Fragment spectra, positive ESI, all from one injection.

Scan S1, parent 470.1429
OTHER PEAKS (up to 15%)	247.075 [C9H15N2O4S+] 274.092 [C11H16NO7+] 269.058 311.070 [C13H15N2O5S+] 76.023 [C2H6NS+] 434.120 81.034 [C5H5O+] 214.017 [C8H8NO4S+]
MAIN PEAKS (over 15%)	208.060 [C10H10NO4+] 238.073 [C11H12NO5+] 386.102 [C15H20N3O7S+ (loss of CH8O4)] 256.081 130.050 [C5H8NO3+] 291.063 [C13H11N2O6+] 179.049 97.029 [C5H5O2+] 226.070 [C14H12NS+] 245.058 170.027 [C7H8NO2S+] 162.022 243.044 [C9H11N2O4S+] 142.033 [C6H8NOS+]
Assignment: C16H28N3O11S+; most likely C16H27N3O11S as [M+H]+. No structure assigned. Retention 1.8 min. Energy setting: 30.
Structure candidates for C16H27N3O11S [M+H]+, most likely first: O=C(O)CNC(=O)C(CS)NC(=O)CCC(NCC(=O)C(O)C(O)C(O)CO)C(=O)O (in silico), p=7%; O=CC(NC(CCC(=O)NC(CS)C(=O)NCC(=O)O)C(=O)O)C(O)C(O)C(O)CO (in silico), p=6%; not listed, p=87%

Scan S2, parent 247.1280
OTHER PEAKS (up to 15%)	247.129 [C10H19N2O5+ (precursor)] 130.050 [C5H8NO3+]
MAIN PEAKS (over 15%)	72.082 [C4H10N+ valine immonium] 148.061 [C5H10NO4+ (*NC(CCC(=O)O)C(=O)O)]
Assignment: Level 2: Val-Glu | C10H18N2O5 | [M+H]+ | C(=O)(NC(CCC(=O)O)C(=O)O)C(N)C(C)C. Retention 1.8 min. Energy setting: 30.

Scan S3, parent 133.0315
OTHER PEAKS (up to 15%)	56.943 105.071 90.948 72.938 90.056 118.942 74.025 74.953 58.996 [C2H3S+ (loss of C3H6O2)] 86.097
MAIN PEAKS (over 15%)	87.027 [C4H7S+ (loss of CH2O2)] 133.031 [C5H9O2S+ (precursor)] 61.012 [C2H5S+ (loss of C3H4O2)] 88.022 85.029 [C4H5O2+ (loss of CH4S)] 104.964
Assignment: Composition C5H9O2S+; not identified further. Retention 1.7 min. Energy setting: 30.

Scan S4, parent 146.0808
OTHER PEAKS (up to 15%)	112.112 90.948 118.942 74.954
MAIN PEAKS (over 15%)	146.081 [C6H12NO3+ (precursor)] 130.050 [C5H8NO3+ (loss of CH4)] 99.044 [C5H7O2+ (loss of CH5NO)] 84.045 [C4H6NO+ (loss of C2H6O2)] 128.071 [C6H10NO2+ (loss of H2O)] 81.034 [C5H5O+ (loss of CH7NO2)] 111.044 [C6H7O2+ (loss of H2O + NH3)] 72.082 [C4H10N+ (loss of C2H2O3)] 129.056 [C6H9O3+ (loss of NH3)] 110.060 [C6H8NO+ (loss of 2 H2O)] 82.066 [C5H8N+ (loss of CH2O2 + H2O)] 127.039 80.050 [C5H6N+ (loss of CH6O3)] 86.061 [C4H8NO+ (loss of C2H4O2)] 71.050 [C4H7O+ (loss of C2H5NO2)] 100.076 [C5H10NO+ (loss of CH2O2)] 85.029 [C4H5O2+ (loss of C2H7NO)] 83.050 [C5H7O+ (loss of CH5NO2)]
Assignment: Composition C6H12NO3+; not identified further. Retention 1.7 min. Energy setting: 30.

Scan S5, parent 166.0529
MAIN PEAKS (over 15%)	74.025 [C2H4NO2+ (loss of C3H8OS)] 75.027 166.053 [C5H12NO3S+ (precursor)] 149.027 [C5H9O3S+ (loss of NH3)] 56.051 [C3H6N+] 102.055 [C4H8NO2+ (*CCC(N)C(=O)O)]
Assignment: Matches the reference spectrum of Methionine sulfoxide. Formula C5H11NO3S, ion [M+H]+, structure O=C(O)C(N)CCS(C)=O. Retention 1.7 min. Energy setting: 30.

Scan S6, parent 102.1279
OTHER PEAKS (up to 15%)	74.097 [C4H12N+ (loss of C2H4)] 85.029 58.066 [C3H8N+ (loss of C3H8)] 72.082 [C4H10N+ (loss of C2H6)] 56.050 60.045 57.035 84.045
MAIN PEAKS (over 15%)	102.129 [C6H16N+ (precursor)]
Assignment: C6H16N+; most likely C6H15N as [M+H]+. No structure assigned. Retention 1.7 min. Energy setting: 30.
Structure candidates for C6H15N [M+H]+, most likely first: Triethylamine, CCN(CC)CC, p=52%; hexylamine, CCCCCCN, p=5%; not listed, p=43%

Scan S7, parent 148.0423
OTHER PEAKS (up to 15%)	84.045 [C4H6NO+ (loss of CH4OS)] 130.050
MAIN PEAKS (over 15%)	148.043 [C5H10NO2S+ (precursor)] 120.011 [C3H6NO2S+ (loss of C2H4)] 74.007 [C2H4NS+ (loss of C3H6O2)] 102.002 [C3H4NOS+ (loss of C2H6O)]
Assignment: Composition C5H10NO2S+; not identified further. Class: Carboxylic acids and derivatives. Retention 1.7 min. Energy setting: 30.

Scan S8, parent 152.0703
OTHER PEAKS (up to 15%)	124.076 [C7H10NO+ (loss of CO)]
MAIN PEAKS (over 15%)	134.060 [C8H8NO+ (loss of H2O)] 152.071 [C8H10NO2+ (precursor)]
Assignment: Composition C8H10NO2+; not identified further. Retention 1.9 min. Energy setting: 30.

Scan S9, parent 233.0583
OTHER PEAKS (up to 15%)	187.054 [C7H11N2O2S+ (loss of CH2O2)] 84.045 [C4H6NO+] 58.996 [C2H3S+] 170.027 [C7H8NO2S+ (loss of CH5NO2)]
MAIN PEAKS (over 15%)	76.022 [C2H6NS+] 233.059 [C8H13N2O4S+ (precursor)] 130.049 [C5H8NO3+]
Assignment: Composition C8H13N2O4S+; not identified further. Retention 1.7 min. Energy setting: 30.
Structure candidates, most likely first: gamma-Glutamylcysteine, NC(CCC(=O)NC(CS)C(=O)O)C(=O)O as [M+H-H2O]+, p=30%; PyroGlu-Cys, O=C1CCC(C(=O)NC(CS)C(=O)O)N1 as [M+H]+, p=5%; not listed, p=65%

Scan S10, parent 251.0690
OTHER PEAKS (up to 15%)	134.060 251.069 [C8H15N2O5S+ (precursor)] 98.984 142.032 [C6H8NOS+] 76.022 [C2H6NS+] 177.992 105.001 [C3H5O2S+]
MAIN PEAKS (over 15%)	122.028 [C3H8NO2S+] 130.049 [C5H8NO3+ (*C(=O)CCC(N)C(=O)O)] 84.045 [C4H6NO+] 188.039 [C7H10NO3S+ (loss of CH5NO2)] 234.044 [C8H12NO5S+ (loss of NH3)] 232.037
Assignment: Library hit: gamma-Glutamylcysteine; C8H14N2O5S; [M+H]+; NC(CCC(=O)NC(CS)C(=O)O)C(=O)O. Retention 1.7 min. Energy setting: 30.

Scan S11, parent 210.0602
OTHER PEAKS (up to 15%)	162.969 144.959
MAIN PEAKS (over 15%)	129.019 [C5H5O4+ (loss of CH7NO3)] 157.012 147.028 175.024 [C6H7O6+ (loss of H2O + NH3)] 139.002 146.019
Assignment: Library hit: Citric acid; C6H8O7; [M+NH4]+; OC(=O)CC(O)(CC(=O)O)C(=O)O. Retention 1.8 min. Energy setting: 30.

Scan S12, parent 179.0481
OTHER PEAKS (up to 15%)	58.996 [C2H3S+] 179.049 [C5H11N2O3S+ (precursor)]
MAIN PEAKS (over 15%)	76.022 [C2H6NS+] 162.022 [C5H8NO3S+ (loss of NH3)] 116.016 [C4H6NOS+ (loss of CH5NO2)] 144.011 [C5H6NO2S+ (loss of H2O + NH3)]
Assignment: C5H10N2O3S, seen as [M+H]+. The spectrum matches Cys-gly, O=C(O)CN=C(O)C(N)CS (MSI level 2). Retention 1.6 min. Energy setting: 30.

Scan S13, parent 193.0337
OTHER PEAKS (up to 15%)	147.030 [C5H7O5+ (loss of CH2O2)] 111.008 [C5H3O3+ (loss of CH6O4)] 88.040
MAIN PEAKS (over 15%)	129.019 [C5H5O4+ (loss of CH2O2 + H2O)] 139.002 157.012 146.027
Assignment: Neutral formula C6H8O7 ([M+H]+); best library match Citric acid, SMILES O=C(O)CC(O)(CC(=O)O)C(=O)O. Retention 1.8 min. Energy setting: 30.

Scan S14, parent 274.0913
OTHER PEAKS (up to 15%)	109.029 [C6H5O2+] 84.045 [C4H6NO+] 164.071 [C9H10NO2+] 154.050 [C7H8NO3+] 127.039 [C6H7O3+] 114.055 [C5H8NO2+] 210.076 [C10H12NO4+ (loss of CH2O2 + H2O)]
MAIN PEAKS (over 15%)	130.050 [C5H8NO3+] 97.029 [C5H5O2+] 238.072 [C11H12NO5+ (loss of 2 H2O)] 256.081 226.070 142.050 [C6H8NO3+] 192.067 [C10H10NO3+ (loss of CH6O4)]
Assignment: Composition C11H16NO7+; not identified further. Retention 1.9 min. Energy setting: 30.
Structure candidates for C11H17NO8 [M+H-H2O]+, most likely first: N-Fructosyl pyroglutamate, O=C(O)C1CCC(=O)N1CC1(O)OC(CO)C(O)C1O, p=12%; O=C(O)C1CCC(=O)N1CC1(O)OCC(O)C(O)C1O, p=7%; O=C(CN1C(=O)CCC1C(=O)O)C(O)C(O)C(O)CO, p=4%; not listed, p=77%

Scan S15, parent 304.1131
OTHER PEAKS (up to 15%)	129.066 [C5H9N2O2+] 57.071 [C4H9+] 245.077 126.055 [C6H8NO2+] 60.046 69.071 [C5H9+] 134.044 71.086 [C5H11+] 130.050 [C5H8NO3+] 83.061 [C4H7N2+]
MAIN PEAKS (over 15%)	84.045 [C4H6NO+] 143.082 [C6H11N2O2+] 171.077 [C7H11N2O3+] 111.118 [C8H15+]
Assignment: C11H18N3O7+; most likely C11H17N3O7 as [M+H]+. No structure assigned. Retention 1.8 min. Energy setting: 30.
Structure candidates for C11H17N3O7 [M+H]+, most likely first: CC(=O)NC(CCC(N)=O)C(=O)NC(CC(=O)O)C(=O)O (in silico), p=16%; CC(=O)NC(=O)CCC(N)C(=O)NC(CC(=O)O)C(=O)O (in silico), p=5%; not listed, p=79%

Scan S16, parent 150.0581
OTHER PEAKS (up to 15%)	74.061 [C3H8NO+ (loss of C2H4OS)]
MAIN PEAKS (over 15%)	104.053 [C4H10NS+ (loss of CH2O2)] 133.033 [C5H9O2S+ (loss of NH3)] 56.051 [C3H6N+ (loss of C2H6O2S)] 102.055 [C4H8NO2+ (loss of CH4S)] 150.059 [C5H12NO2S+ (precursor)] 61.012 [C2H5S+ (loss of C3H7NO2)]
Assignment: Methionine, C5H11NO2S, [M+H]+, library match (level 2). SMILES O=C(O)C(N)CCSC. Retention 1.7 min. Energy setting: 30.

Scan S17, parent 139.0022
OTHER PEAKS (up to 15%)	55.019 [C3H3O+ (loss of C3O3)] 121.029 51.915 99.015
MAIN PEAKS (over 15%)	68.998 [C3HO2+ (loss of C3H2O2)] 111.008 [C5H3O3+ (loss of CO)] 122.060
Assignment: Composition C6H3O4+; not identified further. May be an in-source fragment. Retention 1.8 min. Energy setting: 30.

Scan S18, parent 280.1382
OTHER PEAKS (up to 15%)	234.133 72.081 [C4H10N+] 198.113 [C10H16NO3+ (loss of CH6O4)] 127.039 [C6H7O3+] 263.130
MAIN PEAKS (over 15%)	262.129 [C11H20NO6+ (loss of H2O)] 244.119 [C11H18NO5+ (loss of 2 H2O)] 216.124 [C10H18NO4+ (loss of CH2O2 + H2O)] 118.086 [C5H12NO2+] 130.086
Assignment: Level 3: related to the [M+H]+ ion of a known compound, CC(C)CC(NC(C=O)C(O)C(O)C(O)CO)C(=O)O, with -CH2 (-14.0157 Da). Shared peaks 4, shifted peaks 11. That gives C11H21NO7 ([M+H]+). Treat the relationship as a lead only. Retention 1.7 min. Energy setting: 30.

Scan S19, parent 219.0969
OTHER PEAKS (up to 15%)	90.056 [C3H8NO2+] 173.092 [C7H13N2O3+ (loss of CH2O2)] 147.077 [C5H11N2O3+ (loss of C3H4O2)]
MAIN PEAKS (over 15%)	130.050 [C5H8NO3+ (loss of C3H7NO2)] 84.045 [C4H6NO+] 184.061 [C8H10NO4+ (loss of H2O + NH3)]
Assignment: C8H15N2O5+; most likely C8H14N2O5 as [M+H]+. No structure assigned. Retention 1.7 min. Energy setting: 30.
Structure candidates for C8H14N2O5 [M+H]+, most likely first: N-lactoylglutamine, CC(O)C(=O)NC(CCC(N)=O)C(=O)O, p=49%; not listed, p=51%

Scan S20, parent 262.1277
OTHER PEAKS (up to 15%)	127.039 [C6H7O3+] 234.133 97.029 [C5H5O2+] 196.098 [C10H14NO3+ (loss of CH6O3)] 143.057 161.068 84.081 [C5H10N+] 217.128 102.092 [C5H12NO+] 245.120 145.050 [C6H9O4+] 85.029 [C4H5O2+]
MAIN PEAKS (over 15%)	216.123 [C10H18NO4+ (loss of CH2O2)] 244.119 [C11H18NO5+ (loss of H2O)] 262.129 [C11H20NO6+ (precursor)] 118.086 [C5H12NO2+] 72.081 [C4H10N+] 130.086 [C6H12NO2+] 198.113 [C10H16NO3+ (loss of CH2O2 + H2O)]
Assignment: Composition C11H20NO6+; not identified further. Retention 1.7 min. Energy setting: 30.
Structure candidates for C11H21NO7 [M+H-H2O]+, most likely first: N-(1-Deoxy-1-fructosyl)valine, CC(C)C(NCC1(O)OC(CO)C(O)C1O)C(=O)O, p=15%; CC(C)C(NCC(=O)C(O)C(O)C(O)CO)C(=O)O, p=10%; N-(1-deoxy-fructopyranos-1-yl)-valine betaine, CC(C)C(NCC1(O)OCC(O)C(O)C1O)C(=O)O, p=4%; not listed, p=71%

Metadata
Organism or sample type: Homo sapiens
Instrument: Agilent 6545 QTOF
Material: breast cancer cells
Strain: MDA-MB-231
Extract: 80% methanol
Genotype: KDM2B knockdown (shKDM2B)
Sample: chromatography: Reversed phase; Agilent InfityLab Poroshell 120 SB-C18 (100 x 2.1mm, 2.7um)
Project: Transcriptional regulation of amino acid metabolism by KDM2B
